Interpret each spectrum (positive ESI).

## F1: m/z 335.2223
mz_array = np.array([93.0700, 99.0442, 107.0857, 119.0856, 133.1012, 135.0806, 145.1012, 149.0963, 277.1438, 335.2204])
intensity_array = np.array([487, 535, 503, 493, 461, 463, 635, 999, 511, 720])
assignment = ["C7H9+", "C5H7O2+", "C8H11+", "C9H11+", "", "", "", "", "C16H21O4+ (loss of C4H10)", "C20H31O4+ precursor"]
Call: Composition C20H31O4+; not identified further. (p = 1.00). Retention time: 9.2 min.

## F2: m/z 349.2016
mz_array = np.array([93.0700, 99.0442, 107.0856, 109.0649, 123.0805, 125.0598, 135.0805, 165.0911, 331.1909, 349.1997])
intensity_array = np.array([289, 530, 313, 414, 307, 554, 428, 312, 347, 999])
assignment = ["C7H9+", "C5H7O2+", "C8H11+", "C7H9O+", "", "C7H9O2+", "", "", "C20H27O4+ (loss of H2O)", "C20H29O5+ precursor"]
Call: Composition C20H29O5+; not identified further. (p = 0.99). Retention time: 9.2 min.

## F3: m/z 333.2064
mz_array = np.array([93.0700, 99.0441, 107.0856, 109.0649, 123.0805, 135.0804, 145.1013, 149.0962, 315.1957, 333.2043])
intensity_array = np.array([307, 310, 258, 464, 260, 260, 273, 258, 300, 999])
assignment = ["C7H9+", "C5H7O2+", "C8H11+", "C7H9O+", "", "", "", "", "C20H27O3+ (loss of H2O)", "C20H29O4+ precursor"]
Call: Composition C20H29O4+; not identified further. (p = 1.00). Retention time: 9.2 min.

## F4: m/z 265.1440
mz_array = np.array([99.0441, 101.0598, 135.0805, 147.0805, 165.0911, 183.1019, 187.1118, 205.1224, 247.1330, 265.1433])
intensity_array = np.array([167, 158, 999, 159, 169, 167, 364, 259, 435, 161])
assignment = ["C5H7O2+ (loss of C10H14O2)", "C5H9O2+ (loss of C10H12O2)", "", "C10H11O+ (loss of C5H10O3)", "", "C10H15O3+ (loss of C5H6O)", "C13H15O+ (loss of C2H6O3)", "C13H17O2+ (loss of C2H4O2)", "C15H19O3+ (loss of H2O)", "C15H21O4+ precursor"]
Call: Composition C15H21O4+; not identified further. (p = 1.00). Retention time: 9.2 min.

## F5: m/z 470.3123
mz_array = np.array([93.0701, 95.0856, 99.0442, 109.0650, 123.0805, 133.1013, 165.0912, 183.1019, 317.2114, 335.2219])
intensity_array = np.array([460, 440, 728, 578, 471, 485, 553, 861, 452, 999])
assignment = ["C7H9+", "C7H11+", "C5H7O2+", "C7H9O+", "", "", "", "C10H15O3+", "", "C20H31O4+ (loss of C5H13NO3)"]
Call: C25H44NO7+; most likely C25H40O7 as [M+NH4]+. No structure assigned. (p = 0.90). Retention time: 9.2 min.

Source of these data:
Mass spectrometer: Q Exactive
Run type: blank
Study: DOM - Patagonia Fjord
